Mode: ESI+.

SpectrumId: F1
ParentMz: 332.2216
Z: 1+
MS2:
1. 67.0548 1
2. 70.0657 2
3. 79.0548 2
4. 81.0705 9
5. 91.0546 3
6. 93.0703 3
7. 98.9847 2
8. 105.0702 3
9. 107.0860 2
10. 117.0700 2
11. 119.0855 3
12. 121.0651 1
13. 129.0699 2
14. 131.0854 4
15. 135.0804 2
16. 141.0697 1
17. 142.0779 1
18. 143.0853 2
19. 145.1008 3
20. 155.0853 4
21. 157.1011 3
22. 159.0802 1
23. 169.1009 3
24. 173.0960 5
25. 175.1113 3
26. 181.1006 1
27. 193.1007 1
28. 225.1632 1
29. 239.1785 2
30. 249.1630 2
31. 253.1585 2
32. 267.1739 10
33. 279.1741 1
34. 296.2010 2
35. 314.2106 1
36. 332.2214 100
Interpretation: Composition C20H30NO3+; not identified further. Energy setting: 27.5.
Fragment ions: 332.2214 C20H30NO3+ (precursor) | 314.2106 C20H28NO2+ (H2O lost) | 296.2010 C20H26NO+ (2 H2O lost) | 279.1741 C20H23O+ (2 H2O + NH3 lost) | 267.1739 C19H23O+ (CH7NO2 lost) | 253.1585 C18H21O+ (C2H9NO2 lost) | 249.1630 C19H21+ (CH9NO3 lost) | 225.1632 C17H21+ (C3H9NO3 lost) | 181.1006 C14H13+ (C6H17NO3 lost) | 175.1113 C12H15O+ (C8H15NO2 lost) | 173.0960 C12H13O+ (C8H17NO2 lost) | 169.1009 C13H13+ (C7H17NO3 lost) | 159.0802 C11H11O+ (C9H19NO2 lost) | 157.1011 C12H13+ (C8H17NO3 lost) | 155.0853 C12H11+ (C8H19NO3 lost) | 145.1008 C11H13+ (C9H17NO3 lost) | 143.0853 C11H11+ (C9H19NO3 lost) | 142.0779 C11H10+• | 141.0697 C11H9+ (C9H21NO3 lost) | 135.0804 C9H11O+ (C11H19NO2 lost) | 131.0854 C10H11+ | 129.0699 C10H9+ | 121.0651 C8H9O+ | 119.0855 C9H11+ | 117.0700 C9H9+ | 107.0860 C8H11+ | 105.0702 C8H9+ | 93.0703 C7H9+ | 91.0546 C7H7+ | 81.0705 C6H9+ | 79.0548 C6H7+ | 70.0657 C4H8N+ | 67.0548 C5H7+

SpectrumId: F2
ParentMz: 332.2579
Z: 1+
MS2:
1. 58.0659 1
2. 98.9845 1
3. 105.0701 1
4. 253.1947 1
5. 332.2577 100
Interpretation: Composition C21H34NO2+; not identified further. Energy setting: 27.5.
Chance of each structure for C21H33NO2 [M+H]+: COc1c(C2CCC2)cccc1C1(O)C(C)CCCC1CN(C)C (7%) | CCCCCc1cc2c(cc1OCCCN(C)C)OC(C)(C)C=C2 (4%) | CC1CCCC(CN(C)C)C1(O)c1cccc(OC2CCCC2)c1 (3%) | not listed (86%)
Fragment ions: 332.2577 C21H34NO2+ (precursor) | 253.1947 C19H25+ (C2H9NO2 lost) | 105.0701 C8H9+ | 58.0659 C3H8N+

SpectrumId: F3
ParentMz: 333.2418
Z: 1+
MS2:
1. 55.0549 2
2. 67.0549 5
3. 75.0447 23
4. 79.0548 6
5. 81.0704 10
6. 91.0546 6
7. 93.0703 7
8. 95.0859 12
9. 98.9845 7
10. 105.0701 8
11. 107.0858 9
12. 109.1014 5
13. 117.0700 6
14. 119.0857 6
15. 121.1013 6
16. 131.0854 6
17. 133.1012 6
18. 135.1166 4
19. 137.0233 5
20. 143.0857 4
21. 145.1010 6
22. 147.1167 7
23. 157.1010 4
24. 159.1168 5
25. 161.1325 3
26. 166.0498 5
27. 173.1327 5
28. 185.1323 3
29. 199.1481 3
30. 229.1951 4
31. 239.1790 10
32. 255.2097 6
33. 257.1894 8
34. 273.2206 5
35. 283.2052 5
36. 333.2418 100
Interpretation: Composition C21H33O3+; not identified further. Energy setting: 27.5.
Chance of each structure for C21H32O3 [M+H]+: 5beta-dihydrodeoxycorticosterone, CC12CCC(=O)CC1CCC1C2CCC2(C)C(C(=O)CO)CCC12 (14%) | not listed (86%)
Fragment ions: 333.2418 C21H33O3+ (precursor) | 283.2052 C20H27O+ (CH6O2 lost) | 273.2206 C19H29O+ (C2H4O2 lost) | 257.1894 C18H25O+ (C3H8O2 lost) | 239.1790 C18H23+ (C3H10O3 lost) | 229.1951 C17H25+ (C4H8O3 lost) | 199.1481 C15H19+ (C6H14O3 lost) | 185.1323 C14H17+ (C7H16O3 lost) | 173.1327 C13H17+ (C8H16O3 lost) | 161.1325 C12H17+ (C9H16O3 lost) | 159.1168 C12H15+ (C9H18O3 lost) | 157.1010 C12H13+ (C9H20O3 lost) | 147.1167 C11H15+ (C10H18O3 lost) | 145.1010 C11H13+ (C10H20O3 lost) | 143.0857 C11H11+ (C10H22O3 lost) | 137.0233 C7H5O3+ (C14H28 lost) | 135.1166 C10H15+ (C11H18O3 lost) | 133.1012 C10H13+ | 131.0854 C10H11+ | 121.1013 C9H13+ | 119.0857 C9H11+ | 117.0700 C9H9+ | 109.1014 C8H13+ | 107.0858 C8H11+ | 105.0701 C8H9+ | 95.0859 C7H11+ | 93.0703 C7H9+ | 91.0546 C7H7+ | 81.0704 C6H9+ | 79.0548 C6H7+ | 75.0447 C3H7O2+ | 67.0549 C5H7+ | 55.0549 C4H7+

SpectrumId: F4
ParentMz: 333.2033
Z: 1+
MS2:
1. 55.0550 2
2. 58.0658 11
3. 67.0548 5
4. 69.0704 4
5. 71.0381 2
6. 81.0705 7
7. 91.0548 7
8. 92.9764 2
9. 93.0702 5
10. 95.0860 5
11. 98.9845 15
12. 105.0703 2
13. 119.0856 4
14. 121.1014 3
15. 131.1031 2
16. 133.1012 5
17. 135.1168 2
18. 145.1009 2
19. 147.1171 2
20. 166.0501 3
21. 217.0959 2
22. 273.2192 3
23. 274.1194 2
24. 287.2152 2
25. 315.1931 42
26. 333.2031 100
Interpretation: Likely formula C18H30O4 ([M+Na]+, ion C18H30NaO4+). Energy setting: 27.5.
Fragment ions: 333.2031 C18H30NaO4+ (precursor) | 315.1931 C18H28NaO3+ (H2O lost) | 147.1171 C11H15+ (C7H15NaO4 lost) | 145.1009 C11H13+ (C7H17NaO4 lost) | 135.1168 C10H15+ (C8H15NaO4 lost) | 133.1012 C10H13+ | 121.1014 C9H13+ | 119.0856 C9H11+ | 105.0703 C8H9+ | 95.0860 C7H11+ | 93.0702 C7H9+ | 91.0548 C7H7+ | 81.0705 C6H9+ | 69.0704 C5H9+ | 67.0548 C5H7+ | 55.0550 C4H7+

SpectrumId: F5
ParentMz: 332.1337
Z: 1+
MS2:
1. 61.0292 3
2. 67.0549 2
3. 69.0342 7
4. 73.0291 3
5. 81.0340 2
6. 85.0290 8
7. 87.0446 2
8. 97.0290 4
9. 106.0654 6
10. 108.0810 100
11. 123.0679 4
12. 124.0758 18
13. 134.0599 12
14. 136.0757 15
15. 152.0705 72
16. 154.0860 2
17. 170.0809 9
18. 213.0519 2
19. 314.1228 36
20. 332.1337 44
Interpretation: Composition C14H22NO8+; not identified further. Energy setting: 27.5.
Fragment ions: 332.1337 C14H22NO8+ (precursor) | 314.1228 C14H20NO7+ (H2O lost) | 170.0809 C8H12NO3+ (C6H10O5 lost) | 152.0705 C8H10NO2+ (C6H12O6 lost) | 136.0757 C8H10NO+ (C6H12O7 lost) | 134.0599 C8H8NO+ (C6H14O7 lost) | 124.0758 C7H10NO+ | 108.0810 C7H10N+ | 106.0654 C7H8N+ | 97.0290 C5H5O2+ | 85.0290 C4H5O2+ | 69.0342 C4H5O+

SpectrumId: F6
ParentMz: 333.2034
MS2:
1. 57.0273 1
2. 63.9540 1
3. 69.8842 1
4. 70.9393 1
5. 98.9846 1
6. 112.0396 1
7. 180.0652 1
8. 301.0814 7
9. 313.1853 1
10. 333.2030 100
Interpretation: No annotation. Energy setting: 27.5.

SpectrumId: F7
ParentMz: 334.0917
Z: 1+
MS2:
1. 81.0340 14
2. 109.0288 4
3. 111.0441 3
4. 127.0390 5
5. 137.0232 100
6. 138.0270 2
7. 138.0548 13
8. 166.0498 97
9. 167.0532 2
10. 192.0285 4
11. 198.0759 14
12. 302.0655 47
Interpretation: Likely formula C16H15NO7 ([M+H]+, ion C16H16NO7+). Energy setting: 27.5.
Chance of each structure for C16H15NO7 [M+H]+: COC(=O)c1cc(O)c(OC)cc1NC(=O)c1cc(O)ccc1O (in silico) (18%) | COC(=O)c1c(NC(=O)c2cc(O)ccc2O)ccc(O)c1OC (in silico) (3%) | not listed (79%)
Fragment ions: 302.0655 C15H12NO6+ (CH4O lost) | 198.0759 C9H12NO4+ (C7H4O3 lost) | 166.0498 C8H8NO3+ (C8H8O4 lost) | 138.0548 C7H8NO2+ (C9H8O5 lost) | 137.0232 C7H5O3+ (C9H11NO4 lost) | 127.0390 C6H7O3+ | 109.0288 C6H5O2+ | 81.0340 C5H5O+

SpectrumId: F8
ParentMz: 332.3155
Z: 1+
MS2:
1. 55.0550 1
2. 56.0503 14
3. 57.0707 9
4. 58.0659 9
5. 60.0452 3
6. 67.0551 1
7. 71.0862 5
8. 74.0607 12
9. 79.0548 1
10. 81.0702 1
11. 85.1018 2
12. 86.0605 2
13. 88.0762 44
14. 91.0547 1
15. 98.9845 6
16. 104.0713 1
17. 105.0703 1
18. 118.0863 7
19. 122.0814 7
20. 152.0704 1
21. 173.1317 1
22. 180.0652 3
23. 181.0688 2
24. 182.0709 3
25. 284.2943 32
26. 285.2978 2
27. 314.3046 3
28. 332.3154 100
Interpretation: Composition C19H42NO3+; not identified further. Likely class: Organonitrogen compounds. Energy setting: 27.5.
Chance of each structure for C19H42NO3 [M]+: CCCCCCCCCCCCCCC[N+](O)(CCO)CCO (in silico) (14%) | not listed (86%)
Fragment ions: 332.3154 C19H42NO3+ (precursor) | 314.3046 C19H40NO2+ (H2O lost) | 284.2943 C18H38NO+ (CH4O2 lost) | 122.0814 C4H12NO3+ | 118.0863 C5H12NO2+ | 88.0762 C4H10NO+ | 85.1018 C6H13+ | 74.0607 C3H8NO+ | 71.0862 C5H11+ | 60.0452 C2H6NO+ | 58.0659 C3H8N+ | 57.0707 C4H9+ | 56.0503 C3H6N+

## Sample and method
Study organism: Aconitum carmichaelii
Mass spectrometer: Q Exactive
Data set: Reference metabolome of Aconitum carmichaelii, several tissues, redundant spectra removed
